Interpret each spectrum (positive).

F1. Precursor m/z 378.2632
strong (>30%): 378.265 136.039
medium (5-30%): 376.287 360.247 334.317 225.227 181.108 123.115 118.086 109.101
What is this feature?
The ion is C22H36NO4+. (p = 0.90). It comes off at 7.2 min.
Candidates for C22H35NO4 [M+H]+, with the chance of each: Anthocidin C, CC(=O)Nc1ccc(O)cc1C(=O)OCCCCCCCCCCC(C)C, p=0.08; 16-(4-nitrophenyl)hexadecanoic acid, O=C(O)CCCCCCCCCCCCCCCc1ccc([N+](=O)[O-])cc1, p=0.06; not listed, p=0.86
Peaks: 109.101 = C8H13+; 118.086 = C5H12NO2+; 136.039 = C7H6NO2+; 181.108 = C10H15NO2+•; 378.265 = precursor

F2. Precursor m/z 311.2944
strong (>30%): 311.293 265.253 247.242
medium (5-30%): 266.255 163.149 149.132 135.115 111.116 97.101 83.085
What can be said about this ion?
Likely formula C20H38O2 ([M+H]+, ion C20H39O2+). Class: Fatty Acyls. (p = 0.97). It comes off at 7.7 min.
Peaks: 83.085 = C6H11+; 97.101 = C7H13+; 111.116 = C8H15+; 149.132 = C11H17+; 247.242 = C18H31+; 265.253 = C18H33O+; 311.293 = precursor

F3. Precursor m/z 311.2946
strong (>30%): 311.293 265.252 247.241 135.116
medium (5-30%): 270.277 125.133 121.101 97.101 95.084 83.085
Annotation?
Likely formula C20H38O2 ([M+H]+, ion C20H39O2+). Class: Fatty Acyls. (p = 0.96). It comes off at 7.7 min.
Peaks: 83.085 = C6H11+; 95.084 = C7H11+; 97.101 = C7H13+; 121.101 = C9H13+; 125.133 = C9H17+; 135.116 = C10H15+; 247.241 = C18H31+; 265.252 = C18H33O+; 311.293 = precursor

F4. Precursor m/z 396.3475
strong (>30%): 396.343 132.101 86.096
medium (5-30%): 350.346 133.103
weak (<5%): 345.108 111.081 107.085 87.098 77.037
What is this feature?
[M+H]+ of C24H45NO3. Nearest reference: FA 18:1 amide of leucine; the fit is partial. Class: N-acyl amide. It comes off at 7.7 min.
Peaks: 86.096 = C5H12N+; 107.085 = C8H11+; 111.081 = C7H11O+; 132.101 = C6H14NO2+; 396.343 = precursor

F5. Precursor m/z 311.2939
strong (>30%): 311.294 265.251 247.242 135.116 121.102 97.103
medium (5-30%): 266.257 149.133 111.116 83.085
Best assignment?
Likely formula C20H38O2 ([M+H]+, ion C20H39O2+). Class: Fatty Acyls. (p = 0.96). It comes off at 7.7 min.
Peaks: 83.085 = C6H11+; 111.116 = C8H15+; 121.102 = C9H13+; 135.116 = C10H15+; 149.133 = C11H17+; 247.242 = C18H31+; 265.251 = C18H33O+; 311.294 = precursor

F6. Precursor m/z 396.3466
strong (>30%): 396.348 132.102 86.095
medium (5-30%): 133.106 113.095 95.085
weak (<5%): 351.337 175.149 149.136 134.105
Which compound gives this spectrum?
Level 3: C24H45NO3 | [M+H]+ | FA 18:1 amide of leucine or isomer. Belongs to N-acyl amide. It comes off at 7.7 min.
Peaks: 86.095 = C5H12N+; 95.085 = C7H11+; 132.102 = C6H14NO2+; 396.348 = precursor

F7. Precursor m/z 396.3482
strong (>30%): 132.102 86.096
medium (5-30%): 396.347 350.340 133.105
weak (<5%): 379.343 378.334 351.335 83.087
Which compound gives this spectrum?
Lipid FA 18:1 amide of leucine (C24H45NO3, [M+H]+), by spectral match. Class: N-acyl amide. It comes off at 7.7 min.
Peaks: 86.096 = C5H12N+; 132.102 = C6H14NO2+; 350.340 = C23H44NO+; 396.347 = precursor

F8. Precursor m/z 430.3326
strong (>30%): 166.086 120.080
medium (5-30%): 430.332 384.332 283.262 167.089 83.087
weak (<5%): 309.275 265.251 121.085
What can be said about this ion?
Level 3: C27H43NO3 | [M+H]+ | FA 18:1 amide of phenylalanine or isomer. Belongs to N-acyl amide. It comes off at 7.7 min.
Peaks: 120.080 = C8H10N+; 166.086 = C9H12NO2+; 265.251 = C18H33O+; 430.332 = precursor

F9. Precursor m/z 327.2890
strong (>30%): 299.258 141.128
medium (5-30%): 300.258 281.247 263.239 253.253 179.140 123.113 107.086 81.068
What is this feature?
Likely formula C20H38O3 ([M+H]+, ion C20H39O3+). (p = 0.94). It comes off at 7.8 min.
Candidates for C20H38O3 [M+H]+, with the chance of each: ethyl 10-oxooctadecanoate, CCCCCCCCC(=O)CCCCCCCCC(=O)OCC, p=0.25; not listed, p=0.75
Peaks: 107.086 = C8H11+; 141.128 = C9H17O+; 253.253 = C17H33O+; 281.247 = C18H33O2+; 299.258 = C18H35O3+

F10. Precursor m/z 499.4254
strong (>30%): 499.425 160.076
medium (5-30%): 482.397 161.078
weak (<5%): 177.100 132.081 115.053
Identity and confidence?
Level 2: N-behenoyl-5-hydroxytryptamide | C32H54N2O2 | [M+H]+ | C(CC)CCCCCCCCCCCCCCCCCCC(=O)NCCc1c[nH]c2ccc(O)cc12 Chain isomers are possible. Class: Organoheterocyclic compounds / Indoles and derivatives. It comes off at 8.7 min.
Peaks: 115.053 = C9H7+; 132.081 = C9H10N+; 160.076 = C10H10NO+; 482.397 = C32H52NO2+; 499.425 = precursor

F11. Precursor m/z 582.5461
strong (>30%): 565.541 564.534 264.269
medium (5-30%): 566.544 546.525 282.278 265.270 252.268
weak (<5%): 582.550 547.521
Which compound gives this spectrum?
Likely formula C36H71NO4 ([M+H]+, ion C36H72NO4+). Class: Sphingolipids. (p = 0.99). It comes off at 8.9 min.
Peaks: 252.268 = C17H34N+; 264.269 = C18H34N+; 282.278 = C18H36NO+; 546.525 = C36H68NO2+; 564.534 = C36H70NO3+; 582.550 = precursor

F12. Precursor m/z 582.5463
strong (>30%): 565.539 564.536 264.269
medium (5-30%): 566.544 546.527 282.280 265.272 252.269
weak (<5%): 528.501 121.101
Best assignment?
Likely formula C36H71NO4 ([M+H]+, ion C36H72NO4+). Class: Sphingolipids. (p = 0.99). It comes off at 8.9 min.
Peaks: 252.269 = C17H34N+; 264.269 = C18H34N+; 564.536 = C36H70NO3+

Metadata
Species: Homo sapiens
MS platform: maXis impact HD
Preparation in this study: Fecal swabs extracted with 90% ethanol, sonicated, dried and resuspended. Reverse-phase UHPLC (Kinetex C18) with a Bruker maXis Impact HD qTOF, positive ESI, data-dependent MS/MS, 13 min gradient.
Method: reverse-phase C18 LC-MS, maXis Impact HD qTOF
Material: stool (fecal swab)
Extract: 90% ethanol-water
Project: American Gut Phase 1 - Metabolomics
